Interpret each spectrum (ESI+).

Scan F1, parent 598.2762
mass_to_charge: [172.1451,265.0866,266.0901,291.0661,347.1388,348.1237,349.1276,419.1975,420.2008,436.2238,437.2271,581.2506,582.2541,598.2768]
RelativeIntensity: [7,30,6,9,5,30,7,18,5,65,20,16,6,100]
annotation: ["C8H18N3O+","C17H13O3+",null,"C18H11O4+","C21H19N2O3+","C21H18NO4+",null,"C25H27N2O4+",null,"C25H30N3O4+",null,"C31H37N2O9+ loss of NH3",null,"precursor"]
-> C31H40N3O9+; most likely C31H39N3O9 as [M+H]+. No structure assigned. Observed at 2.8 min.
Possible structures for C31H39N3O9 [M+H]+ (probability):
  O=C1C=Cc2ccc(OC3OC(CO)C(O)C(O)C3O)c(c2)Oc2ccc(cc2)C=CC(=O)NCCCNCCCCN1, p=46%
  O=C1C=Cc2ccc(cc2)Oc2cc(ccc2OC2OC(CO)C(O)C(O)C2O)C=CC(=O)NCCCNCCCCN1 (in silico), p=6%
  none of these, p=48%

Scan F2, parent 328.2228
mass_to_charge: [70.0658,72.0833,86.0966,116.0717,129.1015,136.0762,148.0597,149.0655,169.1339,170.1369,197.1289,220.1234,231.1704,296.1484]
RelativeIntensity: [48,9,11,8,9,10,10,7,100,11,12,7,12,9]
annotation: ["C4H8N+",null,"C5H12N+","C5H10NO2+","C6H13N2O+","C8H10NO+",null,null,"C9H17N2O+",null,"C10H17N2O2+",null,"C11H23N2O3+ loss of C5H7NO",null]
-> C16H30N3O4+; most likely C16H29N3O4 as [M+H]+. No structure assigned. Observed at 3.0 min.

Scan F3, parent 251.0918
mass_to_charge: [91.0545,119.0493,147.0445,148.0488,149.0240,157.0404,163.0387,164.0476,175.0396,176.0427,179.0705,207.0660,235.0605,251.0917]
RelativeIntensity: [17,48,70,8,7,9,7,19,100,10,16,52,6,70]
annotation: [null,"C8H7O+","C9H7O2+",null,"C8H5O3+",null,null,"C9H8O3+•","C10H7O3+ loss of C3H8O2",null,"C10H11O3+ loss of C3H4O2","C11H11O4+ loss of C2H4O",null,"precursor"]
-> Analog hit: Sinapic acid | COc1cc(C=CC(=O)O)cc(OC)c1O | [M+H]+ | delta +26.0157 | +C2H2. Likely C13H14O5, observed as [M+H]+. Likely change: C2H2 more (two carbons and a double bond). The link is tentative. Observed at 2.9 min.

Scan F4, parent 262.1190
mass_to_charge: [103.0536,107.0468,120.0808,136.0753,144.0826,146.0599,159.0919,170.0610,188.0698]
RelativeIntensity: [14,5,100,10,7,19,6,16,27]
annotation: ["C8H7+",null,"C8H10N+","C8H10NO+",null,"C9H8NO+","C10H11N2+","C11H8NO+ loss of C2H8N2O2",null]
-> C13H16N3O3+; most likely C13H15N3O3 as [M+H]+. No structure assigned. Observed at 1.9 min.
Possible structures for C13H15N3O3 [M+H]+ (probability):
  Glycyl-tryptophan, NCC(=O)NC(Cc1c[nH]c2ccccc12)C(=O)O, p=36%
  none of these, p=64%

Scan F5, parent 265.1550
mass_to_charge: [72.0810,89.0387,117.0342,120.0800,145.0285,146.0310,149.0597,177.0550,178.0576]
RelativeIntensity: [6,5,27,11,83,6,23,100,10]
annotation: ["C4H10N+","C7H5+","C8H5O+",null,"C9H5O2+",null,"C9H9O2+","C10H9O3+ feruloyl acylium",null]
-> Putatively Feruloylputrescine (C14H20N2O3, [M+H]+): COc1cc(C=CC(=O)NCCCCN)ccc1O. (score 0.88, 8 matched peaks). Observed at 2.6 min.

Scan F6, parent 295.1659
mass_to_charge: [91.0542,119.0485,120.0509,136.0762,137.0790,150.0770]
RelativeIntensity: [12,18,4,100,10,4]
annotation: ["C7H7+","C8H7O+",null,"C8H10NO+",null,"C5H12NO4+"]
-> H-Tyr-Leu-OH, CC(C)CC(NC(=O)C(N)Cc1ccc(O)cc1)C(=O)O or a close isomer (C15H22N2O4, [M+H]+). Observed at 2.6 min.
Possible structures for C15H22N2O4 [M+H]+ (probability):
  H-Tyr-Leu-OH, CC(C)CC(NC(=O)C(N)Cc1ccc(O)cc1)C(=O)O, p=41%
  H-Tyr-Ile-OH, CCC(C)C(NC(=O)C(N)Cc1ccc(O)cc1)C(=O)O, p=9%
  none of these, p=50%

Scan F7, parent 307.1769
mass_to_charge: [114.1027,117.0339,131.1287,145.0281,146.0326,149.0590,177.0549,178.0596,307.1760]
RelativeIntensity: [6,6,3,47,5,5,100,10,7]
annotation: ["C5H12N3+","C8H5O+","C5H15N4+","C9H5O2+",null,null,"C10H9O3+ feruloyl acylium",null,"precursor"]
-> Level 2: Feruloyl agmatine | C15H22N4O3 | [M+H]+ | COc1cc(C=CC(=O)NCCCCN=C(N)N)ccc1O Stereochemistry is not determined. Observed at 2.6 min.

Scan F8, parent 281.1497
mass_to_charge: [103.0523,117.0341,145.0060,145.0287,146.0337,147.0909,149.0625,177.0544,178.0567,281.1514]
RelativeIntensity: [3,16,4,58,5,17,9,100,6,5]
annotation: [null,"C8H5O+",null,"C9H5O2+",null,null,null,"C10H9O3+",null,"precursor"]
-> C14H21N2O4+; most likely C14H20N2O4 as [M+H]+. No structure assigned. Observed at 1.7 min.
Possible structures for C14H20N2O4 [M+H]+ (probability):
  COc1cc(C=CC(O)=NCCC(O)CN)ccc1O, p=21%
  COc1cc(C=CC(=O)N(O)CCCCN)ccc1O, p=19%
  COc1cc(C=CC(=O)NCC(O)CCN)ccc1O, p=15%
  none of these, p=45%

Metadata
Source given for the study: food metagenome
Acquired on: maXis
Preparation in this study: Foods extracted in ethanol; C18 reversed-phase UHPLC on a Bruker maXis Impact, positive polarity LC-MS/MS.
Sample: method: C18 RP-UHPLC, positive mode, maXis Impact; extract: ethanol; dose: 1x dilution; material: food
Data set: FOOD Project - Plate 1
Accession: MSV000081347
